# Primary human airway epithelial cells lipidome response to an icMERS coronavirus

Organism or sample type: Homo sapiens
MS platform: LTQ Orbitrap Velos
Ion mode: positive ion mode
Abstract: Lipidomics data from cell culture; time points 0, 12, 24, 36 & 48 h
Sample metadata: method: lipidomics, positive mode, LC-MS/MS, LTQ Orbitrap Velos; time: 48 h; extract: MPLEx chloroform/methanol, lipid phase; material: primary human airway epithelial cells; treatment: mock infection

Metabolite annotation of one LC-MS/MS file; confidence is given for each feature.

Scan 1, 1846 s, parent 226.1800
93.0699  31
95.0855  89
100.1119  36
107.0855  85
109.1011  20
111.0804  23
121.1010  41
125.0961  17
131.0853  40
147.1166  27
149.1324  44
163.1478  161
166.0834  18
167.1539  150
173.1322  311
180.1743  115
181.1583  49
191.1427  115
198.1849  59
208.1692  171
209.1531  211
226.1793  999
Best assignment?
Composition C13H24NO2+; not identified further. Estimated probability 1.00.
Fragment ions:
- m/z 93.0699 C7H9+
- m/z 95.0855 C7H11+
- m/z 100.1119 C6H14N+
- m/z 107.0855 C8H11+
- m/z 109.1011 C8H13+
- m/z 111.0804 C7H11O+
- m/z 121.1010 C9H13+
- m/z 125.0961 C8H13O+
- m/z 131.0853 C10H11+ (loss of C3H13NO2)
- m/z 147.1166 C11H15+ (loss of C2H9NO2)
- m/z 149.1324 C11H17+ (loss of C2H7NO2)
- m/z 163.1478 C12H19+ (loss of CH5NO2)
- m/z 173.1322 C13H17+ (loss of 2 H2O + NH3)
- m/z 180.1743 C12H22N+ (loss of CH2O2)
- m/z 181.1583 C12H21O+ (loss of CH3NO)
- m/z 191.1427 C13H19O+ (loss of H2O + NH3)
- m/z 198.1849 C12H24NO+ (loss of CO)
- m/z 208.1692 C13H22NO+ (loss of H2O)
- m/z 209.1531 C13H21O2+ (loss of NH3)
- m/z 226.1793 precursor

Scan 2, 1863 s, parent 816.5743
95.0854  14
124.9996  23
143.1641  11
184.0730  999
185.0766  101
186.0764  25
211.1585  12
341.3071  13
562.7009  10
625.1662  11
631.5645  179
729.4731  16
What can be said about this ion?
Lipid PS 38:2 (C44H82NO10P, [M+H]+); chains and positions are not fixed. Estimated probability 0.94.
Fragment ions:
- m/z 184.0730 C5H15NO4P+
- m/z 631.5645 C41H75O4+

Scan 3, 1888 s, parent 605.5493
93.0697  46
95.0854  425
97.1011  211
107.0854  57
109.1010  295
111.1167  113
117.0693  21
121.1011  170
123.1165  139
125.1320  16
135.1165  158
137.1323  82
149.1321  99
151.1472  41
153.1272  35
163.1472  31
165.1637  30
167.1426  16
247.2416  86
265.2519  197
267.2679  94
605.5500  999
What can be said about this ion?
Likely formula C39H74O5 ([M+H-H2O]+, ion C39H73O4+). Likely class: Glycerolipids. Estimated probability 0.94.
Fragment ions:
- m/z 93.0697 C7H9+
- m/z 95.0854 C7H11+
- m/z 97.1011 C7H13+
- m/z 107.0854 C8H11+
- m/z 109.1010 C8H13+
- m/z 111.1167 C8H15+
- m/z 117.0693 C9H9+
- m/z 121.1011 C9H13+
- m/z 123.1165 C9H15+
- m/z 135.1165 C10H15+
- m/z 137.1323 C10H17+
- m/z 149.1321 C11H17+
- m/z 151.1472 C11H19+
- m/z 153.1272 C10H17O+
- m/z 163.1472 C12H19+
- m/z 165.1637 C12H21+
- m/z 247.2416 C18H31+
- m/z 265.2519 C18H33O+
- m/z 267.2679 C18H35O+
- m/z 605.5500 precursor

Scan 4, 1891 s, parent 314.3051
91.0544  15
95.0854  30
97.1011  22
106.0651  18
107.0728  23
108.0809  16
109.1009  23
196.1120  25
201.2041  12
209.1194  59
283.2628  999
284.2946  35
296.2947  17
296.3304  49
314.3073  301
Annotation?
Composition C19H40NO2+; not identified further. Estimated probability 1.00.
Fragment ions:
- m/z 283.2628 C18H35O2+ (loss of CH5N)
- m/z 314.3073 precursor

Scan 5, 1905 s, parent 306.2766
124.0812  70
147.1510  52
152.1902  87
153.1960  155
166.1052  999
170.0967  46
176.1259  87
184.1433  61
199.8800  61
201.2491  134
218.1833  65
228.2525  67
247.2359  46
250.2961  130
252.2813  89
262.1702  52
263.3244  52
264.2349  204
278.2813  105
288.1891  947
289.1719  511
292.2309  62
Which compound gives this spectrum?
Unknown.

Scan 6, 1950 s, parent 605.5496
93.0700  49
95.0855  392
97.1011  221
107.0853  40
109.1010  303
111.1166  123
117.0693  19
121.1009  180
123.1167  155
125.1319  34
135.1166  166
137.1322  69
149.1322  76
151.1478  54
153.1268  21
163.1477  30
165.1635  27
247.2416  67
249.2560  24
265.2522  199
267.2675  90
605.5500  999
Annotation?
Composition C39H73O4+; not identified further. Estimated probability 1.00.
Fragment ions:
- m/z 93.0700 C7H9+
- m/z 95.0855 C7H11+
- m/z 97.1011 C7H13+
- m/z 107.0853 C8H11+
- m/z 109.1010 C8H13+
- m/z 111.1166 C8H15+
- m/z 117.0693 C9H9+
- m/z 121.1009 C9H13+
- m/z 123.1167 C9H15+
- m/z 125.1319 C9H17+
- m/z 135.1166 C10H15+
- m/z 137.1322 C10H17+
- m/z 149.1322 C11H17+
- m/z 151.1478 C11H19+
- m/z 153.1268 C10H17O+
- m/z 163.1477 C12H19+
- m/z 165.1635 C12H21+
- m/z 247.2416 C18H31+
- m/z 265.2522 C18H33O+
- m/z 267.2675 C18H35O+
- m/z 605.5500 precursor

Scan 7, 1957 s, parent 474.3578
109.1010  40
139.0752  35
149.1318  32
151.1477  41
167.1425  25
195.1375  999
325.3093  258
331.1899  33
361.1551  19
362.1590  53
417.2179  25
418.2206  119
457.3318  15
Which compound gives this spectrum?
Ion formula probably C29H48NO4+. Estimated probability 0.79.
Fragment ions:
- m/z 109.1010 C8H13+
- m/z 151.1477 C11H19+
- m/z 195.1375 C12H19O2+
- m/z 325.3093 C21H41O2+

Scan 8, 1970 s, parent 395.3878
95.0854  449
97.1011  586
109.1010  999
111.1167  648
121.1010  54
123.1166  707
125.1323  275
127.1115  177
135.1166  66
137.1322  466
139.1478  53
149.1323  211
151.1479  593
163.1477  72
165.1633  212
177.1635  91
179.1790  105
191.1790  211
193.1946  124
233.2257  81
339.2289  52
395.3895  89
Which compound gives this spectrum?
Likely formula C26H50O2 ([M+H]+, ion C26H51O2+). Estimated probability 0.80.
Fragment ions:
- m/z 95.0854 C7H11+
- m/z 97.1011 C7H13+
- m/z 109.1010 C8H13+
- m/z 111.1167 C8H15+
- m/z 121.1010 C9H13+
- m/z 123.1166 C9H15+
- m/z 125.1323 C9H17+
- m/z 127.1115 C8H15O+
- m/z 135.1166 C10H15+
- m/z 137.1322 C10H17+
- m/z 139.1478 C10H19+
- m/z 149.1323 C11H17+
- m/z 151.1479 C11H19+
- m/z 163.1477 C12H19+
- m/z 165.1633 C12H21+
- m/z 177.1635 C13H21+
- m/z 179.1790 C13H23+
- m/z 191.1790 C14H23+
- m/z 193.1946 C14H25+
- m/z 395.3895 precursor

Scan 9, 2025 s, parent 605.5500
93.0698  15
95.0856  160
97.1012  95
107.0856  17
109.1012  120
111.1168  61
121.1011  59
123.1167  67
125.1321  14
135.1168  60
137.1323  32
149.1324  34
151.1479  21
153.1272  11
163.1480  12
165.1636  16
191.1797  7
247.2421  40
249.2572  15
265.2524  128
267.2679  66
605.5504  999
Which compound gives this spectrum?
Likely formula C39H74O5 ([M+H-H2O]+, ion C39H73O4+). Estimated probability 0.95.
Fragment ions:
- m/z 93.0698 C7H9+
- m/z 95.0856 C7H11+
- m/z 97.1012 C7H13+
- m/z 107.0856 C8H11+
- m/z 109.1012 C8H13+
- m/z 111.1168 C8H15+
- m/z 121.1011 C9H13+
- m/z 123.1167 C9H15+
- m/z 125.1321 C9H17+
- m/z 135.1168 C10H15+
- m/z 137.1323 C10H17+
- m/z 149.1324 C11H17+
- m/z 151.1479 C11H19+
- m/z 153.1272 C10H17O+
- m/z 163.1480 C12H19+
- m/z 165.1636 C12H21+
- m/z 191.1797 C14H23+
- m/z 247.2421 C18H31+
- m/z 249.2572 C18H33+
- m/z 265.2524 C18H33O+
- m/z 267.2679 C18H35O+
- m/z 605.5504 precursor

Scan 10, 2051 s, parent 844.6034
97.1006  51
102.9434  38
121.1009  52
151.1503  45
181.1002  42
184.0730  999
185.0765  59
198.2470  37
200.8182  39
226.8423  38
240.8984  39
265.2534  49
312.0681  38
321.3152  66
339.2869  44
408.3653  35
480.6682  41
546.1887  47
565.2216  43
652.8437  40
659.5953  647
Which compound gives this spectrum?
PS 40:2, C46H86NO10P, [M+H]+; phosphatidylserine by its class-specific fragments.
Fragment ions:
- m/z 97.1006 C7H13+
- m/z 121.1009 C9H13+
- m/z 181.1002 C14H13+
- m/z 265.2534 C18H33O+
- m/z 321.3152 C22H41O+
- m/z 659.5953 C43H79O4+

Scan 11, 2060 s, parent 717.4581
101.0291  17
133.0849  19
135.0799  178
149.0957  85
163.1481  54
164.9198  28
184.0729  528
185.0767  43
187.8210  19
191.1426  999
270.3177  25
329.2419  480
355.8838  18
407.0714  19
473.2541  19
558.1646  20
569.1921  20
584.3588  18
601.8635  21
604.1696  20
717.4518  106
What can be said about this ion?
No annotation.

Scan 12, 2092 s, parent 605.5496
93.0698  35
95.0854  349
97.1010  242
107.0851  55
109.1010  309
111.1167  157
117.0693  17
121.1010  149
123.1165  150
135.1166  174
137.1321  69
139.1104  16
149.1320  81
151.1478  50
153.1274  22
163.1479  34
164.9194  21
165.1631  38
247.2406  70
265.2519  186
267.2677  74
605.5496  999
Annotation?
Likely formula C39H74O5 ([M+H-H2O]+, ion C39H73O4+). Likely class: Glycerolipids. Estimated probability 0.94.
Fragment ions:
- m/z 93.0698 C7H9+
- m/z 95.0854 C7H11+
- m/z 97.1010 C7H13+
- m/z 107.0851 C8H11+
- m/z 109.1010 C8H13+
- m/z 111.1167 C8H15+
- m/z 117.0693 C9H9+
- m/z 121.1010 C9H13+
- m/z 123.1165 C9H15+
- m/z 135.1166 C10H15+
- m/z 137.1321 C10H17+
- m/z 149.1320 C11H17+
- m/z 151.1478 C11H19+
- m/z 153.1274 C10H17O+
- m/z 163.1479 C12H19+
- m/z 165.1631 C12H21+
- m/z 247.2406 C18H31+
- m/z 265.2519 C18H33O+
- m/z 267.2677 C18H35O+
- m/z 605.5496 precursor

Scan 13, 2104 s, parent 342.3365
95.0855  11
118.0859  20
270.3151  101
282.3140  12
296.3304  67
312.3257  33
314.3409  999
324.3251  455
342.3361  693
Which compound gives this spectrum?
Likely formula C21H43NO2 ([M+H]+, ion C21H44NO2+). Estimated probability 0.89.
Fragment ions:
- m/z 270.3151 C18H40N+ (loss of C3H4O2)
- m/z 296.3304 C20H42N+ (loss of CH2O2)
- m/z 314.3409 C20H44NO+ (loss of CO)
- m/z 324.3251 C21H42NO+ (loss of H2O)
- m/z 342.3361 precursor

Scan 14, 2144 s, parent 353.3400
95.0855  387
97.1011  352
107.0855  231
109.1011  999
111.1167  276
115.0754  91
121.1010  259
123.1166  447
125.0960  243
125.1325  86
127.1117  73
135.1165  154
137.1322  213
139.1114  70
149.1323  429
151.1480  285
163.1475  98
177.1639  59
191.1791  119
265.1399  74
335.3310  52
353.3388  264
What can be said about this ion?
Likely formula C23H44O2 ([M+H]+, ion C23H45O2+). Estimated probability 0.90.
Fragment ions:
- m/z 95.0855 C7H11+
- m/z 97.1011 C7H13+
- m/z 107.0855 C8H11+
- m/z 109.1011 C8H13+
- m/z 111.1167 C8H15+
- m/z 115.0754 C6H11O2+
- m/z 121.1010 C9H13+
- m/z 123.1166 C9H15+
- m/z 125.0960 C8H13O+
- m/z 125.1325 C9H17+
- m/z 127.1117 C8H15O+
- m/z 135.1165 C10H15+
- m/z 137.1322 C10H17+
- m/z 139.1114 C9H15O+
- m/z 149.1323 C11H17+
- m/z 151.1480 C11H19+
- m/z 163.1475 C12H19+
- m/z 177.1639 C13H21+
- m/z 191.1791 C14H23+
- m/z 335.3310 C23H43O+ (loss of H2O)
- m/z 353.3388 precursor

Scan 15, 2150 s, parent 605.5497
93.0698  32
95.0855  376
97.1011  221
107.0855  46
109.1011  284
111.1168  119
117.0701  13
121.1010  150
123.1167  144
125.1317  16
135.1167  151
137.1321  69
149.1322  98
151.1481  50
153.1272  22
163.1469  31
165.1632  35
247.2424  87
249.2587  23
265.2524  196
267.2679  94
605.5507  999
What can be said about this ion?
Composition C39H73O4+; not identified further. Estimated probability 1.00.
Fragment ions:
- m/z 93.0698 C7H9+
- m/z 95.0855 C7H11+
- m/z 97.1011 C7H13+
- m/z 107.0855 C8H11+
- m/z 109.1011 C8H13+
- m/z 111.1168 C8H15+
- m/z 121.1010 C9H13+
- m/z 123.1167 C9H15+
- m/z 125.1317 C9H17+
- m/z 135.1167 C10H15+
- m/z 137.1321 C10H17+
- m/z 149.1322 C11H17+
- m/z 151.1481 C11H19+
- m/z 153.1272 C10H17O+
- m/z 163.1469 C12H19+
- m/z 165.1632 C12H21+
- m/z 247.2424 C18H31+
- m/z 249.2587 C18H33+
- m/z 265.2524 C18H33O+
- m/z 267.2679 C18H35O+
- m/z 605.5507 precursor

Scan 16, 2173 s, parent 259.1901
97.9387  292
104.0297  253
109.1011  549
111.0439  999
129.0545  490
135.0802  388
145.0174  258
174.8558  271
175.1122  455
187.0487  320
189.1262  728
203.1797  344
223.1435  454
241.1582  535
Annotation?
Composition C14H27O4+; not identified further. Estimated probability 0.92.
Fragment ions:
- m/z 109.1011 C8H13+
- m/z 111.0439 C6H7O2+
- m/z 129.0545 C6H9O3+
- m/z 135.0802 C9H11O+
- m/z 175.1122 C12H15O+ (loss of C2H12O3)
- m/z 189.1262 C13H17O+ (loss of CH10O3)
Structure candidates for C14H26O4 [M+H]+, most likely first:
- dibutyladipate, CCCCOC(=O)CCCCC(=O)OCCCC (29%)
- Diisobutyl adipate, CC(C)COC(=O)CCCCC(=O)OCC(C)C (11%)
- 6-(6-methylheptoxy)-6-oxohexanoic acid, CC(C)CCCCCOC(=O)CCCCC(=O)O (6%)
- other (54%)

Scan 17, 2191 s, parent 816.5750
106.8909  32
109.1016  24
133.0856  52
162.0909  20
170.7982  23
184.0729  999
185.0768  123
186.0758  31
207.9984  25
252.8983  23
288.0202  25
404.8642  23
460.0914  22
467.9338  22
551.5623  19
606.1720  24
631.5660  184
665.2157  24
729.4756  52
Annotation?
Lipid PS 38:2 (C44H82NO10P, [M+H]+); chains and positions are not fixed. Estimated probability 0.92.
Fragment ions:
- m/z 184.0729 C5H15NO4P+
- m/z 631.5660 C41H75O4+

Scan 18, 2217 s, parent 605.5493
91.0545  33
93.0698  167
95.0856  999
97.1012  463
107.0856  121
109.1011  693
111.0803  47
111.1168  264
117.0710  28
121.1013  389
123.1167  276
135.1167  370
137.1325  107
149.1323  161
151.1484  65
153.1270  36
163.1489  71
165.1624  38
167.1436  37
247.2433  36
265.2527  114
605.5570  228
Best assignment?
Likely formula C39H74O5 ([M+H-H2O]+, ion C39H73O4+). Likely class: Glycerolipids. Estimated probability 0.93.
Fragment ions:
- m/z 93.0698 C7H9+
- m/z 95.0856 C7H11+
- m/z 97.1012 C7H13+
- m/z 107.0856 C8H11+
- m/z 109.1011 C8H13+
- m/z 111.0803 C7H11O+
- m/z 111.1168 C8H15+
- m/z 121.1013 C9H13+
- m/z 123.1167 C9H15+
- m/z 135.1167 C10H15+
- m/z 137.1325 C10H17+
- m/z 149.1323 C11H17+
- m/z 151.1484 C11H19+
- m/z 163.1489 C12H19+
- m/z 265.2527 C18H33O+

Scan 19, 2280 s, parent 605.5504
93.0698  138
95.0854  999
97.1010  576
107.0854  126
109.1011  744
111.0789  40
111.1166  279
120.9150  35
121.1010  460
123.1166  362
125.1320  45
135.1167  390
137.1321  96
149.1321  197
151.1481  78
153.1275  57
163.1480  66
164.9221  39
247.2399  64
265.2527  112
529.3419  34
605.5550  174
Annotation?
Composition C39H73O4+; not identified further. Likely class: Glycerolipids. Estimated probability 1.00.
Fragment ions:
- m/z 93.0698 C7H9+
- m/z 95.0854 C7H11+
- m/z 97.1010 C7H13+
- m/z 107.0854 C8H11+
- m/z 109.1011 C8H13+
- m/z 111.1166 C8H15+
- m/z 121.1010 C9H13+
- m/z 123.1166 C9H15+
- m/z 125.1320 C9H17+
- m/z 135.1167 C10H15+
- m/z 137.1321 C10H17+
- m/z 149.1321 C11H17+
- m/z 151.1481 C11H19+
- m/z 153.1275 C10H17O+
- m/z 163.1480 C12H19+
- m/z 265.2527 C18H33O+
- m/z 605.5550 precursor

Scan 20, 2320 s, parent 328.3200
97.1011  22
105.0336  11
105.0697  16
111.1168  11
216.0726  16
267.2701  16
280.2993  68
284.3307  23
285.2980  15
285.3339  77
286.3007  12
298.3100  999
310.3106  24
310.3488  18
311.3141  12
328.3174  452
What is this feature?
Likely formula C20H41NO2 ([M+H]+, ion C20H42NO2+). Estimated probability 0.88.
Fragment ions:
- m/z 280.2993 C19H38N+ (loss of CH4O2)
- m/z 298.3100 C19H40NO+ (loss of CH2O)
- m/z 328.3174 precursor
Structure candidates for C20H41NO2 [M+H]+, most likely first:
- NAE 18:0, CCCCCCCCCCCCCCCCCC(=O)NCCO (41%)
- N,N-Dimethylsphingosine, CCCCCCCCCCCCCC=CC(O)C(CO)N(C)C (3%)
- other (56%)

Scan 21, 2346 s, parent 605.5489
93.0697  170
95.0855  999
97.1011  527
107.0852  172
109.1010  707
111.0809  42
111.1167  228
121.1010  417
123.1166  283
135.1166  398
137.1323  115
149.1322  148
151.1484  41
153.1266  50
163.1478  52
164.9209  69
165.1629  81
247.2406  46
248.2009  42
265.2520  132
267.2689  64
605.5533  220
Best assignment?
Likely formula C39H74O5 ([M+H-H2O]+, ion C39H73O4+). Estimated probability 0.94.
Fragment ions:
- m/z 93.0697 C7H9+
- m/z 95.0855 C7H11+
- m/z 97.1011 C7H13+
- m/z 107.0852 C8H11+
- m/z 109.1010 C8H13+
- m/z 111.0809 C7H11O+
- m/z 111.1167 C8H15+
- m/z 121.1010 C9H13+
- m/z 123.1166 C9H15+
- m/z 135.1166 C10H15+
- m/z 137.1323 C10H17+
- m/z 149.1322 C11H17+
- m/z 151.1484 C11H19+
- m/z 153.1266 C10H17O+
- m/z 163.1478 C12H19+
- m/z 165.1629 C12H21+
- m/z 247.2406 C18H31+
- m/z 265.2520 C18H33O+
- m/z 267.2689 C18H35O+
- m/z 605.5533 precursor

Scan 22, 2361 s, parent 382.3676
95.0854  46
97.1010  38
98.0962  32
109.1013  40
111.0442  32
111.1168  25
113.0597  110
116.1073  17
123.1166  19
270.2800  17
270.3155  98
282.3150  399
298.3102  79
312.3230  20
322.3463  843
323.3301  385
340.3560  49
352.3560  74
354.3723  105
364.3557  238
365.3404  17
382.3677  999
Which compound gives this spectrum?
Likely formula C24H47NO2 ([M+H]+, ion C24H48NO2+). Estimated probability 0.93.
Fragment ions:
- m/z 95.0854 C7H11+
- m/z 97.1010 C7H13+
- m/z 109.1013 C8H13+
- m/z 113.0597 C6H9O2+
- m/z 270.3155 C18H40N+
- m/z 282.3150 C19H40N+
- m/z 298.3102 C19H40NO+ (loss of C5H8O)
- m/z 322.3463 C22H44N+ (loss of C2H4O2)
- m/z 323.3301 C22H43O+ (loss of C2H5NO)
- m/z 340.3560 C22H46NO+ (loss of C2H2O)
- m/z 352.3560 C23H46NO+ (loss of CH2O)
- m/z 354.3723 C23H48NO+ (loss of CO)
- m/z 364.3557 C24H46NO+ (loss of H2O)
- m/z 382.3677 precursor

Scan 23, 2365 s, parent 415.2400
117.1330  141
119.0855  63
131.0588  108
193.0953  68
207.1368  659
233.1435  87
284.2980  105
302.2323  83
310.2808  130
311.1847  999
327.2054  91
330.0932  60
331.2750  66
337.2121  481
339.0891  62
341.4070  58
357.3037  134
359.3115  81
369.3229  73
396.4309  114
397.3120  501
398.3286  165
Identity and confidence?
Unknown.

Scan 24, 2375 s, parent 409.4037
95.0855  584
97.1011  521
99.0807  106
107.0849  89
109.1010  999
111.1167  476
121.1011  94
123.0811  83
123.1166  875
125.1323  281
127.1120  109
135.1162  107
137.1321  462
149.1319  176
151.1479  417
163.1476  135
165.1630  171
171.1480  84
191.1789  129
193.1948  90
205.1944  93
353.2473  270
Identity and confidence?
Likely formula C27H52O2 ([M+H]+, ion C27H53O2+). Estimated probability 0.93.
Fragment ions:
- m/z 95.0855 C7H11+
- m/z 97.1011 C7H13+
- m/z 99.0807 C6H11O+
- m/z 107.0849 C8H11+
- m/z 109.1010 C8H13+
- m/z 111.1167 C8H15+
- m/z 121.1011 C9H13+
- m/z 123.0811 C8H11O+
- m/z 123.1166 C9H15+
- m/z 125.1323 C9H17+
- m/z 127.1120 C8H15O+
- m/z 135.1162 C10H15+
- m/z 137.1321 C10H17+
- m/z 149.1319 C11H17+
- m/z 151.1479 C11H19+
- m/z 163.1476 C12H19+
- m/z 165.1630 C12H21+
- m/z 191.1789 C14H23+
- m/z 193.1948 C14H25+
- m/z 205.1944 C15H25+

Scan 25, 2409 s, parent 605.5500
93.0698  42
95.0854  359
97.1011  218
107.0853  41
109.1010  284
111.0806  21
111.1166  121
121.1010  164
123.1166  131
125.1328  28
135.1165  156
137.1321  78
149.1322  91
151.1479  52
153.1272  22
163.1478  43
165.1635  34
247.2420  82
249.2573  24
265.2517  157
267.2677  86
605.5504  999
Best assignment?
Composition C39H73O4+; not identified further. Estimated probability 1.00.
Fragment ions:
- m/z 93.0698 C7H9+
- m/z 95.0854 C7H11+
- m/z 97.1011 C7H13+
- m/z 107.0853 C8H11+
- m/z 109.1010 C8H13+
- m/z 111.0806 C7H11O+
- m/z 111.1166 C8H15+
- m/z 121.1010 C9H13+
- m/z 123.1166 C9H15+
- m/z 125.1328 C9H17+
- m/z 135.1165 C10H15+
- m/z 137.1321 C10H17+
- m/z 149.1322 C11H17+
- m/z 151.1479 C11H19+
- m/z 153.1272 C10H17O+
- m/z 163.1478 C12H19+
- m/z 165.1635 C12H21+
- m/z 247.2420 C18H31+
- m/z 249.2573 C18H33+
- m/z 265.2517 C18H33O+
- m/z 267.2677 C18H35O+
- m/z 605.5504 precursor
